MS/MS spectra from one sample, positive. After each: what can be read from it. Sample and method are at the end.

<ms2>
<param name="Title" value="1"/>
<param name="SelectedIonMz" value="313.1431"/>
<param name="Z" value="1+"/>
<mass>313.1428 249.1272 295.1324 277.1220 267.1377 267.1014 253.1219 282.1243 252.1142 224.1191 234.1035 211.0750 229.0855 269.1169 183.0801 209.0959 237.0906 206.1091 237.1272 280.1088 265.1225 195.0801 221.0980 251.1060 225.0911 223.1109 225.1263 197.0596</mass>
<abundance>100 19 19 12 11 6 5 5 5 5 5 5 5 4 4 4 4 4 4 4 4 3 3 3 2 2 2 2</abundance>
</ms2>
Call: The ion is C19H21O4+. CE 27.5.
Annotated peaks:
- 313.1428 C19H21O4+ (precursor)
- 295.1324 C19H19O3+
- 280.1088 C18H16O3+•
- 277.1220 C19H17O2+
- 269.1169 C17H17O3+
- 267.1377 C18H19O2+
- 267.1014 C17H15O3+
- 265.1225 C18H17O2+
- 253.1219 C17H17O2+
- 252.1142 C17H16O2+•
- 251.1060 C17H15O2+
- 249.1272 C18H17O+
- 237.1272 C17H17O+
- 237.0906 C16H13O2+
- 234.1035 C17H14O+•
- 229.0855 C14H13O3+
- 225.0911 C15H13O2+
- 224.1191 C16H16O+•
- 211.0750 C14H11O2+
- 209.0959 C15H13O+
- 206.1091 C16H14+•
- 197.0596 C13H9O2+
- 195.0801 C14H11O+
- 183.0801 C13H11O+

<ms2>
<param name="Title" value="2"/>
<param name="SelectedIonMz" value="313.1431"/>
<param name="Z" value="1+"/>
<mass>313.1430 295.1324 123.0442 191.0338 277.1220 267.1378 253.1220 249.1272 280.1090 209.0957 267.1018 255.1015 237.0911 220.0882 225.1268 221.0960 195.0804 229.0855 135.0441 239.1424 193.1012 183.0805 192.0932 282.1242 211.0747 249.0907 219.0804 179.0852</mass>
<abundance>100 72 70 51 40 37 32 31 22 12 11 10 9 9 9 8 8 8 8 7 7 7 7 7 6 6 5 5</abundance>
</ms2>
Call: The ion is C19H21O4+. CE 27.5.
Annotated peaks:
- 313.1430 C19H21O4+ (precursor)
- 295.1324 C19H19O3+
- 280.1090 C18H16O3+•
- 277.1220 C19H17O2+
- 267.1378 C18H19O2+
- 267.1018 C17H15O3+
- 255.1015 C16H15O3+
- 253.1220 C17H17O2+
- 249.1272 C18H17O+
- 249.0907 C17H13O2+
- 239.1424 C17H19O+
- 237.0911 C16H13O2+
- 229.0855 C14H13O3+
- 225.1268 C16H17O+
- 221.0960 C16H13O+
- 220.0882 C16H12O+•
- 219.0804 C16H11O+
- 211.0747 C14H11O2+
- 209.0957 C15H13O+
- 195.0804 C14H11O+
- 193.1012 C15H13+
- 191.0338 C10H7O4+
- 183.0805 C13H11O+
- 179.0852 C14H11+
- 135.0441 C8H7O2+
- 123.0442 C7H7O2+

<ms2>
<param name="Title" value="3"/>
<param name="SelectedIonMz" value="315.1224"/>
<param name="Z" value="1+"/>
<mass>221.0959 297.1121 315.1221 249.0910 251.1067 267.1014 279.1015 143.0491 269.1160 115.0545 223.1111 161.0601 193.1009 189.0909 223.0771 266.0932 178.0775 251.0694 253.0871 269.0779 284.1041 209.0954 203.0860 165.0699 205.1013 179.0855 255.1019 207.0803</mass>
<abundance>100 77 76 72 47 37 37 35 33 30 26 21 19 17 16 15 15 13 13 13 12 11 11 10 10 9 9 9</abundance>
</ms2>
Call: C18H19O5+; most likely C18H18O5 as [M+H]+. No structure assigned. CE 27.5.
Annotated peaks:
- 315.1221 C18H19O5+ (precursor)
- 297.1121 C18H17O4+
- 284.1041 C17H16O4+•
- 279.1015 C18H15O3+
- 267.1014 C17H15O3+
- 266.0932 C17H14O3+•
- 255.1019 C16H15O3+
- 253.0871 C16H13O3+
- 251.1067 C17H15O2+
- 249.0910 C17H13O2+
- 223.1111 C16H15O+
- 221.0959 C16H13O+
- 209.0954 C15H13O+
- 207.0803 C15H11O+
- 205.1013 C16H13+
- 203.0860 C16H11+
- 193.1009 C15H13+
- 189.0909 C12H13O2+
- 179.0855 C14H11+
- 178.0775 C14H10+•
- 165.0699 C13H9+
- 161.0601 C10H9O2+
- 143.0491 C10H7O+
- 115.0545 C9H7+
Chance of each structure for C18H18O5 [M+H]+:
- 15,16-Dihydrotanshindiol C, CC1COC2=C1C(=O)C(=O)c1c2ccc2c1CCC(O)C2(C)O: 0.18
- Cc1coc2c1C(=O)C(=O)C1C3=C(C=CC21)C(CO)C(O)CC3: 0.08
- Cc1coc2c1C(O)C(=O)c1c-2ccc2c1CCCC2(O)CO (in silico): 0.03
- none of these: 0.71

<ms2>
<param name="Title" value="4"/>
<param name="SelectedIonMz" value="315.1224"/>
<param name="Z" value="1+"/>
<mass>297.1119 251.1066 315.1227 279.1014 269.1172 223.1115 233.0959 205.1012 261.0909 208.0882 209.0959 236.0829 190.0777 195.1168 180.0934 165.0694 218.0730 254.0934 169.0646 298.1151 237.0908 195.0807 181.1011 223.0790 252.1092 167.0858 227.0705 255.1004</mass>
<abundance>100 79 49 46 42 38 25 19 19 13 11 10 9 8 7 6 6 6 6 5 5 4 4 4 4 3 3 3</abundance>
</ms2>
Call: C18H19O5+; most likely C18H18O5 as [M+H]+. No structure assigned. CE 27.5.
Annotated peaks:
- 315.1227 C18H19O5+ (precursor)
- 297.1119 C18H17O4+
- 279.1014 C18H15O3+
- 269.1172 C17H17O3+
- 261.0909 C18H13O2+
- 251.1066 C17H15O2+
- 237.0908 C16H13O2+
- 233.0959 C17H13O+
- 223.1115 C16H15O+
- 209.0959 C15H13O+
- 208.0882 C15H12O+•
- 205.1012 C16H13+
- 195.1168 C15H15+
- 195.0807 C14H11O+
- 169.0646 C12H9O+
- 165.0694 C13H9+

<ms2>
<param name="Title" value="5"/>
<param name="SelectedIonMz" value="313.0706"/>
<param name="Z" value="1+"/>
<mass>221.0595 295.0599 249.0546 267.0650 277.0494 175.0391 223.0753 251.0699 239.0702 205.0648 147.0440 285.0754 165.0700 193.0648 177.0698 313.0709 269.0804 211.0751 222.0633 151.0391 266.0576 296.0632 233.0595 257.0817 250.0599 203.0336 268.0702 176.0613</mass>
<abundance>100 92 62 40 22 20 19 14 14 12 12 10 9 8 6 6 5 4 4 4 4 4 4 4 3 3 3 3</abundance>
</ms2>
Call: C17H13O6+; most likely C17H12O6 as [M+H]+. No structure assigned. CE 27.5.
Annotated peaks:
- 313.0709 C17H13O6+ (precursor)
- 295.0599 C17H11O5+
- 285.0754 C16H13O5+
- 277.0494 C17H9O4+
- 269.0804 C16H13O4+
- 267.0650 C16H11O4+
- 251.0699 C16H11O3+
- 249.0546 C16H9O3+
- 239.0702 C15H11O3+
- 223.0753 C15H11O2+
- 221.0595 C15H9O2+
- 211.0751 C14H11O2+
- 205.0648 C15H9O+
- 193.0648 C14H9O+
- 177.0698 C14H9+
- 175.0391 C10H7O3+
- 165.0700 C13H9+
- 151.0391 C8H7O3+
- 147.0440 C9H7O2+

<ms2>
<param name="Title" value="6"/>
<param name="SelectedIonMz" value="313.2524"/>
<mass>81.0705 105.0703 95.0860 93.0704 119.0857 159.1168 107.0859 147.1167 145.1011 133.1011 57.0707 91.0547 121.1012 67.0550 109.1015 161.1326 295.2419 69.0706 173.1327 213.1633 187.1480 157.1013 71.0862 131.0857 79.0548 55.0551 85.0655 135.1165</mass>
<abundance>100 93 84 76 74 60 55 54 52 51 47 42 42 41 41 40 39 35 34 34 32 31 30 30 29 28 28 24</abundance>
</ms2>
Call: Unknown. CE 27.5.

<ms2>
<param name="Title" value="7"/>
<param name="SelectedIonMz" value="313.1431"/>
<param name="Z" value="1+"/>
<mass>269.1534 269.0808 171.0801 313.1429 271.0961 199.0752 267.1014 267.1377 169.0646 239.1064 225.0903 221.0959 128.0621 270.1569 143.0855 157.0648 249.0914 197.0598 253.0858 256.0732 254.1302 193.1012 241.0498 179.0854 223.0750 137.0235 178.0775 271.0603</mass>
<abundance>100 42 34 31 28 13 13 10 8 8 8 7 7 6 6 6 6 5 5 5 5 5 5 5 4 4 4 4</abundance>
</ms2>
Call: The ion is C19H21O4+. CE 27.5.
Annotated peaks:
- 313.1429 C19H21O4+ (precursor)
- 271.0961 C16H15O4+
- 269.1534 C18H21O2+
- 269.0808 C16H13O4+
- 267.1377 C18H19O2+
- 267.1014 C17H15O3+
- 253.0858 C16H13O3+
- 249.0914 C17H13O2+
- 241.0498 C14H9O4+
- 239.1064 C16H15O2+
- 225.0903 C15H13O2+
- 223.0750 C15H11O2+
- 221.0959 C16H13O+
- 199.0752 C13H11O2+
- 197.0598 C13H9O2+
- 193.1012 C15H13+
- 179.0854 C14H11+
- 171.0801 C12H11O+
- 169.0646 C12H9O+
- 157.0648 C11H9O+
- 143.0855 C11H11+
- 137.0235 C7H5O3+

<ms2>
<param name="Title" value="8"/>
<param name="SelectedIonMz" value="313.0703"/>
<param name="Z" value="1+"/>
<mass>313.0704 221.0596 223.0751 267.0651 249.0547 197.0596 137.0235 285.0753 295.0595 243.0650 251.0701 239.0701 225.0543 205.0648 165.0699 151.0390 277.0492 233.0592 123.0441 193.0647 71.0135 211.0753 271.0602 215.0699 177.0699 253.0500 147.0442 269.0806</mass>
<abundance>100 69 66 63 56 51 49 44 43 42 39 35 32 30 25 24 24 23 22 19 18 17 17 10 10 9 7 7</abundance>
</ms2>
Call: C17H13O6+; most likely C17H12O6 as [M+H]+. No structure assigned. CE 27.5.
Annotated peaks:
- 313.0704 C17H13O6+ (precursor)
- 295.0595 C17H11O5+
- 285.0753 C16H13O5+
- 277.0492 C17H9O4+
- 271.0602 C15H11O5+
- 269.0806 C16H13O4+
- 267.0651 C16H11O4+
- 253.0500 C15H9O4+
- 251.0701 C16H11O3+
- 249.0547 C16H9O3+
- 243.0650 C14H11O4+
- 239.0701 C15H11O3+
- 233.0592 C16H9O2+
- 225.0543 C14H9O3+
- 223.0751 C15H11O2+
- 221.0596 C15H9O2+
- 215.0699 C13H11O3+
- 211.0753 C14H11O2+
- 205.0648 C15H9O+
- 197.0596 C13H9O2+
- 193.0647 C14H9O+
- 177.0699 C14H9+
- 165.0699 C13H9+
- 151.0390 C8H7O3+
- 147.0442 C9H7O2+
- 137.0235 C7H5O3+
- 123.0441 C7H7O2+
- 71.0135 C3H3O2+

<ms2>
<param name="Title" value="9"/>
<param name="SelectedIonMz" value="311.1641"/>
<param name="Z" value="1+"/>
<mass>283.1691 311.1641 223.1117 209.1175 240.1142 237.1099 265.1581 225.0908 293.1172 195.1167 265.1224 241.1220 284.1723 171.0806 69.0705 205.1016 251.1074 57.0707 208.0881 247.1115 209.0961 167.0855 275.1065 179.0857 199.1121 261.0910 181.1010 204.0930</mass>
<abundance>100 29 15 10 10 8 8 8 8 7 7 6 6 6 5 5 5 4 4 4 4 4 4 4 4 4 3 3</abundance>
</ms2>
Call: The ion is C20H23O3+. CE 27.5.
Annotated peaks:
- 311.1641 C20H23O3+ (precursor)
- 283.1691 C19H23O2+
- 265.1581 C19H21O+
- 265.1224 C18H17O2+
- 251.1074 C17H15O2+
- 247.1115 C18H15O+
- 241.1220 C16H17O2+
- 225.0908 C15H13O2+
- 223.1117 C16H15O+
- 209.1175 C12H17O3+
- 205.1016 C16H13+
- 195.1167 C15H15+
- 171.0806 C12H11O+
- 69.0705 C5H9+
- 57.0707 C4H9+

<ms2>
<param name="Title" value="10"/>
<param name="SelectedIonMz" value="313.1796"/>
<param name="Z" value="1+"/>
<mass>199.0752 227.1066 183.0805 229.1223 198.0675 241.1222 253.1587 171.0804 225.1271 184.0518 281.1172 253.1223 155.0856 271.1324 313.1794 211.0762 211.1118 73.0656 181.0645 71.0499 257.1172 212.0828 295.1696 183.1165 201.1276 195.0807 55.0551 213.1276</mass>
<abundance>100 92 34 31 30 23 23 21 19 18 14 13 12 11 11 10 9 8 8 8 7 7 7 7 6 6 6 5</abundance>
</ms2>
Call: The ion is C20H25O3+. CE 27.5.
Annotated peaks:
- 313.1794 C20H25O3+ (precursor)
- 295.1696 C20H23O2+
- 271.1324 C17H19O3+
- 257.1172 C16H17O3+
- 253.1587 C18H21O+
- 253.1223 C17H17O2+
- 241.1222 C16H17O2+
- 229.1223 C15H17O2+
- 227.1066 C15H15O2+
- 225.1271 C16H17O+
- 213.1276 C15H17O+
- 211.1118 C15H15O+
- 211.0762 C14H11O2+
- 201.1276 C14H17O+
- 199.0752 C13H11O2+
- 198.0675 C13H10O2+•
- 195.0807 C14H11O+
- 184.0518 C12H8O2+•
- 183.1165 C14H15+
- 183.0805 C13H11O+
- 181.0645 C13H9O+
- 171.0804 C12H11O+
- 155.0856 C12H11+
- 73.0656 C4H9O+
- 71.0499 C4H7O+
- 55.0551 C4H7+

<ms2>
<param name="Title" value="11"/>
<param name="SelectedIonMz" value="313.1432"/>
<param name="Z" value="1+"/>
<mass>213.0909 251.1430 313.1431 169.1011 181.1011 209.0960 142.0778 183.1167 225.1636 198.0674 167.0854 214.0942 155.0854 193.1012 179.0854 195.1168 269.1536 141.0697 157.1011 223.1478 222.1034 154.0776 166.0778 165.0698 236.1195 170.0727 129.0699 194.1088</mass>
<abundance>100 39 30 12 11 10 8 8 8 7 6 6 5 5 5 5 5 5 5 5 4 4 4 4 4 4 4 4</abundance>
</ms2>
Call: The ion is C19H21O4+. CE 27.5.
Annotated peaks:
- 313.1431 C19H21O4+ (precursor)
- 269.1536 C18H21O2+
- 251.1430 C18H19O+
- 225.1636 C17H21+
- 223.1478 C17H19+
- 213.0909 C14H13O2+
- 209.0960 C15H13O+
- 195.1168 C15H15+
- 193.1012 C15H13+
- 183.1167 C14H15+
- 181.1011 C14H13+
- 179.0854 C14H11+
- 169.1011 C13H13+
- 167.0854 C13H11+
- 157.1011 C12H13+
- 155.0854 C12H11+
- 141.0697 C11H9+

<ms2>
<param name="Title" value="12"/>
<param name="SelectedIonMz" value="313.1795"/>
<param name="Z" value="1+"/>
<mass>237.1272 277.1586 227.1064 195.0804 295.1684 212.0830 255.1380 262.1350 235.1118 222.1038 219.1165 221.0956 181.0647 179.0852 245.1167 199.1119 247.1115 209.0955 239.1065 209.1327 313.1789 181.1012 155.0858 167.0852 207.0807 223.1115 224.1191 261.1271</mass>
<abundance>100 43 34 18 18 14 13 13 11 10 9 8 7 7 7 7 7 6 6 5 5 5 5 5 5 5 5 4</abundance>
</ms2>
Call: The ion is C20H25O3+. CE 27.5.
Annotated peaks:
- 313.1789 C20H25O3+ (precursor)
- 277.1586 C20H21O+
- 262.1350 C19H18O+•
- 261.1271 C19H17O+
- 255.1380 C17H19O2+
- 247.1115 C18H15O+
- 245.1167 C15H17O3+
- 239.1065 C16H15O2+
- 237.1272 C17H17O+
- 235.1118 C17H15O+
- 227.1064 C15H15O2+
- 223.1115 C16H15O+
- 222.1038 C16H14O+•
- 219.1165 C17H15+
- 212.0830 C14H12O2+•
- 209.1327 C16H17+
- 209.0955 C15H13O+
- 199.1119 C14H15O+
- 195.0804 C14H11O+
- 181.1012 C14H13+
- 181.0647 C13H9O+
- 179.0852 C14H11+
- 167.0852 C13H11+
- 155.0858 C12H11+

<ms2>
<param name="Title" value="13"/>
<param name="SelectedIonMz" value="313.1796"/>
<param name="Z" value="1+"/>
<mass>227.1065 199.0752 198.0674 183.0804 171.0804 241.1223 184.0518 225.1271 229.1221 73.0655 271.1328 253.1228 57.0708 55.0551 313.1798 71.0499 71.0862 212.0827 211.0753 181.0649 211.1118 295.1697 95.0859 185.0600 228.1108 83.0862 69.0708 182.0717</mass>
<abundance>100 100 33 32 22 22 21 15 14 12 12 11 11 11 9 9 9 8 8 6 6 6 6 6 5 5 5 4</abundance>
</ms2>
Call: The ion is C20H25O3+. CE 27.5.
Annotated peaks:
- 313.1798 C20H25O3+ (precursor)
- 295.1697 C20H23O2+
- 271.1328 C17H19O3+
- 253.1228 C17H17O2+
- 241.1223 C16H17O2+
- 229.1221 C15H17O2+
- 227.1065 C15H15O2+
- 225.1271 C16H17O+
- 211.1118 C15H15O+
- 211.0753 C14H11O2+
- 199.0752 C13H11O2+
- 198.0674 C13H10O2+•
- 185.0600 C12H9O2+
- 184.0518 C12H8O2+•
- 183.0804 C13H11O+
- 181.0649 C13H9O+
- 171.0804 C12H11O+
- 95.0859 C7H11+
- 83.0862 C6H11+
- 73.0655 C4H9O+
- 71.0862 C5H11+
- 71.0499 C4H7O+
- 69.0708 C5H9+
- 57.0708 C4H9+
- 55.0551 C4H7+

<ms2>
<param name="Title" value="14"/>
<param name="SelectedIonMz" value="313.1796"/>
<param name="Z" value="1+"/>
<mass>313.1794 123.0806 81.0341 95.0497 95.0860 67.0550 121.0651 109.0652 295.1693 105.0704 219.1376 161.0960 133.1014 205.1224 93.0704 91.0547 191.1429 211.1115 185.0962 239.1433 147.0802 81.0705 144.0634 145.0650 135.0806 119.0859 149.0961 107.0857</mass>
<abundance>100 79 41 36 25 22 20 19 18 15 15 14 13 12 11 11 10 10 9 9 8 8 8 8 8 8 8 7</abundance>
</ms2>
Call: The ion is C20H25O3+. CE 27.5.
Annotated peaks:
- 313.1794 C20H25O3+ (precursor)
- 295.1693 C20H23O2+
- 239.1433 C17H19O+
- 219.1376 C14H19O2+
- 211.1115 C15H15O+
- 205.1224 C13H17O2+
- 191.1429 C13H19O+
- 185.0962 C13H13O+
- 161.0960 C11H13O+
- 149.0961 C10H13O+
- 147.0802 C10H11O+
- 145.0650 C10H9O+
- 135.0806 C9H11O+
- 133.1014 C10H13+
- 123.0806 C8H11O+
- 121.0651 C8H9O+
- 119.0859 C9H11+
- 109.0652 C7H9O+
- 107.0857 C8H11+
- 105.0704 C8H9+
- 95.0860 C7H11+
- 95.0497 C6H7O+
- 93.0704 C7H9+
- 91.0547 C7H7+
- 81.0705 C6H9+
- 81.0341 C5H5O+
- 67.0550 C5H7+

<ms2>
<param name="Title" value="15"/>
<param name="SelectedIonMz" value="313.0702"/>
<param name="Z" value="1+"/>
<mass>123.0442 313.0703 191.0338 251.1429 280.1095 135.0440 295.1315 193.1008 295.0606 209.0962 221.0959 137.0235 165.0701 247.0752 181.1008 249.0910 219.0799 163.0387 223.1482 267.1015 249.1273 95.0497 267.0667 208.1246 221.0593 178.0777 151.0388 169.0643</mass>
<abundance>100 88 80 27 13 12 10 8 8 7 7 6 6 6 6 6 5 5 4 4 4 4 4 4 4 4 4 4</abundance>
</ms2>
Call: The ion is C17H13O6+. CE 27.5.
Annotated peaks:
- 313.0703 C17H13O6+ (precursor)
- 295.0606 C17H11O5+
- 191.0338 C10H7O4+
- 181.1008 C14H13+
- 165.0701 C13H9+
- 163.0387 C9H7O3+
- 137.0235 C7H5O3+
- 135.0440 C8H7O2+
- 123.0442 C7H7O2+
- 95.0497 C6H7O+

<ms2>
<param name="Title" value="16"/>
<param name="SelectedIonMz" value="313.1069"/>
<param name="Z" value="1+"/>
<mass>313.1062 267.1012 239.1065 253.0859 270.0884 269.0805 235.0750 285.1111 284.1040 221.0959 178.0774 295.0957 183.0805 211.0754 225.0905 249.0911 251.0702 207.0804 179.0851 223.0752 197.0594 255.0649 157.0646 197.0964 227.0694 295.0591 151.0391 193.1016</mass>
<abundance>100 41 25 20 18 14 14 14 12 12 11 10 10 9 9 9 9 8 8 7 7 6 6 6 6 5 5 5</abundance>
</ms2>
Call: The ion is C18H17O5+. CE 27.5.
Annotated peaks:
- 313.1062 C18H17O5+ (precursor)
- 284.1040 C17H16O4+•
- 270.0884 C16H14O4+•
- 269.0805 C16H13O4+
- 267.1012 C17H15O3+
- 255.0649 C15H11O4+
- 253.0859 C16H13O3+
- 251.0702 C16H11O3+
- 249.0911 C17H13O2+
- 239.1065 C16H15O2+
- 235.0750 C16H11O2+
- 225.0905 C15H13O2+
- 223.0752 C15H11O2+
- 221.0959 C16H13O+
- 211.0754 C14H11O2+
- 207.0804 C15H11O+
- 197.0964 C14H13O+
- 197.0594 C13H9O2+
- 193.1016 C15H13+
- 183.0805 C13H11O+
- 179.0851 C14H11+
- 178.0774 C14H10+•
- 157.0646 C11H9O+
- 151.0391 C8H7O3+

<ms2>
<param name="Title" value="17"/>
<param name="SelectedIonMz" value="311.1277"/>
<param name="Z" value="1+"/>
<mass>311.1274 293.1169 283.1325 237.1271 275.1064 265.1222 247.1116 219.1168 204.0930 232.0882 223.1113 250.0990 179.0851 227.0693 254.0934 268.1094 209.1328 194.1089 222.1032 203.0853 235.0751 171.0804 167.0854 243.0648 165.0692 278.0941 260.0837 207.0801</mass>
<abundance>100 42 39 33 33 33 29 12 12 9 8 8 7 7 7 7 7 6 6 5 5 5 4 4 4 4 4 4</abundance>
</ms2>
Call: The ion is C19H19O4+. CE 27.5.
Annotated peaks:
- 311.1274 C19H19O4+ (precursor)
- 293.1169 C19H17O3+
- 283.1325 C18H19O3+
- 275.1064 C19H15O2+
- 268.1094 C17H16O3+•
- 265.1222 C18H17O2+
- 254.0934 C16H14O3+•
- 250.0990 C17H14O2+•
- 247.1116 C18H15O+
- 243.0648 C14H11O4+
- 237.1271 C17H17O+
- 235.0751 C16H11O2+
- 232.0882 C17H12O+•
- 223.1113 C16H15O+
- 219.1168 C17H15+
- 209.1328 C16H17+
- 207.0801 C15H11O+
- 204.0930 C16H12+•
- 203.0853 C16H11+
- 194.1089 C15H14+•
- 179.0851 C14H11+
- 171.0804 C12H11O+
- 167.0854 C13H11+
- 165.0692 C13H9+

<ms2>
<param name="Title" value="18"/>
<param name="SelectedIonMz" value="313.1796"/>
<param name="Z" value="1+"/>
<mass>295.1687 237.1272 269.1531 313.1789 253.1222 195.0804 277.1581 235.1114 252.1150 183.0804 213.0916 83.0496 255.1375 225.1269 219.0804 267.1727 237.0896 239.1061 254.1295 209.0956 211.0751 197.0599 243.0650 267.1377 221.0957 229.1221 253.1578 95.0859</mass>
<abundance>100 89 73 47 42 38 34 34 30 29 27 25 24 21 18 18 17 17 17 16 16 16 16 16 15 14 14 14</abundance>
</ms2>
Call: The ion is C20H25O3+. CE 27.5.
Annotated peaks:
- 313.1789 C20H25O3+ (precursor)
- 295.1687 C20H23O2+
- 277.1581 C20H21O+
- 269.1531 C18H21O2+
- 267.1377 C18H19O2+
- 255.1375 C17H19O2+
- 254.1295 C17H18O2+•
- 253.1222 C17H17O2+
- 252.1150 C17H16O2+•
- 239.1061 C16H15O2+
- 237.1272 C17H17O+
- 235.1114 C17H15O+
- 229.1221 C15H17O2+
- 225.1269 C16H17O+
- 213.0916 C14H13O2+
- 211.0751 C14H11O2+
- 209.0956 C15H13O+
- 197.0599 C13H9O2+
- 195.0804 C14H11O+
- 183.0804 C13H11O+
- 95.0859 C7H11+
- 83.0496 C5H7O+

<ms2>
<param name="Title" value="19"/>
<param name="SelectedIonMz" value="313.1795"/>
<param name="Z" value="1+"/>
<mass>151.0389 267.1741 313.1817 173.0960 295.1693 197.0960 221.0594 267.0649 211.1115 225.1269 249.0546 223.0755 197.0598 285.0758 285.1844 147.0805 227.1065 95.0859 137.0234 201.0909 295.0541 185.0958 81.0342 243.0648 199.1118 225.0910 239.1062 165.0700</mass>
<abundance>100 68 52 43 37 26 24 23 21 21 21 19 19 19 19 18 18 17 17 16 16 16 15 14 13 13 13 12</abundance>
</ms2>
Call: The ion is C20H25O3+. CE 27.5.
Annotated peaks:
- 313.1817 C20H25O3+ (precursor)
- 295.1693 C20H23O2+
- 285.1844 C19H25O2+
- 267.1741 C19H23O+
- 239.1062 C16H15O2+
- 227.1065 C15H15O2+
- 225.1269 C16H17O+
- 225.0910 C15H13O2+
- 211.1115 C15H15O+
- 201.0909 C13H13O2+
- 199.1118 C14H15O+
- 197.0960 C14H13O+
- 197.0598 C13H9O2+
- 185.0958 C13H13O+
- 173.0960 C12H13O+
- 165.0700 C13H9+
- 151.0389 C8H7O3+
- 147.0805 C10H11O+
- 137.0234 C7H5O3+
- 95.0859 C7H11+
- 81.0342 C5H5O+

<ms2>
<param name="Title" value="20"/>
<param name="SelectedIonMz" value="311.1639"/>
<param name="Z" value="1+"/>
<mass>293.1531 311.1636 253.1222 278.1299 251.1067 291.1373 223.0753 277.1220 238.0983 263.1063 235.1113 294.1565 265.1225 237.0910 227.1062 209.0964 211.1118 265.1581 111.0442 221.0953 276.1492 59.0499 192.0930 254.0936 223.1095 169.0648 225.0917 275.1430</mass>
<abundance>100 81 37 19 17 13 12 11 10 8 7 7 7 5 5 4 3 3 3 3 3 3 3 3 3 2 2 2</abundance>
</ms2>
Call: The ion is C20H23O3+. CE 27.5.
Annotated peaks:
- 311.1636 C20H23O3+ (precursor)
- 293.1531 C20H21O2+
- 278.1299 C19H18O2+•
- 277.1220 C19H17O2+
- 265.1225 C18H17O2+
- 263.1063 C18H15O2+
- 253.1222 C17H17O2+
- 251.1067 C17H15O2+
- 237.0910 C16H13O2+
- 235.1113 C17H15O+
- 227.1062 C15H15O2+
- 223.0753 C15H11O2+

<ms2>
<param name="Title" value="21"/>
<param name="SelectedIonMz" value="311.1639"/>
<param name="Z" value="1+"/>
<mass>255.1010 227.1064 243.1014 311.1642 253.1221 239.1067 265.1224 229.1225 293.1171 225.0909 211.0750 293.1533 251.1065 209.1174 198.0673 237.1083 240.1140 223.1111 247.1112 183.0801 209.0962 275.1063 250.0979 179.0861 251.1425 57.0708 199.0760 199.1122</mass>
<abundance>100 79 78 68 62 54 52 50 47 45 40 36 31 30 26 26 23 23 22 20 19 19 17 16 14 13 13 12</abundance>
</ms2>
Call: The ion is C20H23O3+. CE 27.5.
Annotated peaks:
- 311.1642 C20H23O3+ (precursor)
- 293.1533 C20H21O2+
- 265.1224 C18H17O2+
- 255.1010 C16H15O3+
- 253.1221 C17H17O2+
- 251.1425 C18H19O+
- 251.1065 C17H15O2+
- 247.1112 C18H15O+
- 243.1014 C15H15O3+
- 240.1140 C16H16O2+•
- 239.1067 C16H15O2+
- 229.1225 C15H17O2+
- 227.1064 C15H15O2+
- 225.0909 C15H13O2+
- 223.1111 C16H15O+
- 211.0750 C14H11O2+
- 209.1174 C12H17O3+
- 209.0962 C15H13O+
- 199.1122 C14H15O+
- 199.0760 C13H11O2+
- 198.0673 C13H10O2+•
- 183.0801 C13H11O+
- 179.0861 C14H11+
- 57.0708 C4H9+
Chance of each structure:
- CC(C=O)=CCCc1c(C)ccc2c1C(=O)C(=O)C(C(C)C)=C2 as [M+H]+: 0.08
- C=C(C)C(CCc1c(C)ccc2c1C(=O)C(=O)C(C(C)C)=C2)OO as [M+H-H2O]+: 0.03
- none of these: 0.89

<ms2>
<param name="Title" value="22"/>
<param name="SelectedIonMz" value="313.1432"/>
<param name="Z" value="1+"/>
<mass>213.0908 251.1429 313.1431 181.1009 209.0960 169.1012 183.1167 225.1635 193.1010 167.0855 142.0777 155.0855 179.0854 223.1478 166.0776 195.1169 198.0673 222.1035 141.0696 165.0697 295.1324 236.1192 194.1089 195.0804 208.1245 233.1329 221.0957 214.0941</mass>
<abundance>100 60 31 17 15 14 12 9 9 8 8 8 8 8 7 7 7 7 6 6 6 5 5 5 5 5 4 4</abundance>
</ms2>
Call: The ion is C19H21O4+. CE 27.5.
Annotated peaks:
- 313.1431 C19H21O4+ (precursor)
- 295.1324 C19H19O3+
- 251.1429 C18H19O+
- 233.1329 C18H17+
- 225.1635 C17H21+
- 223.1478 C17H19+
- 221.0957 C16H13O+
- 213.0908 C14H13O2+
- 209.0960 C15H13O+
- 195.1169 C15H15+
- 195.0804 C14H11O+
- 193.1010 C15H13+
- 183.1167 C14H15+
- 181.1009 C14H13+
- 179.0854 C14H11+
- 169.1012 C13H13+
- 167.0855 C13H11+
- 165.0697 C13H9+
- 155.0855 C12H11+
- 141.0696 C11H9+
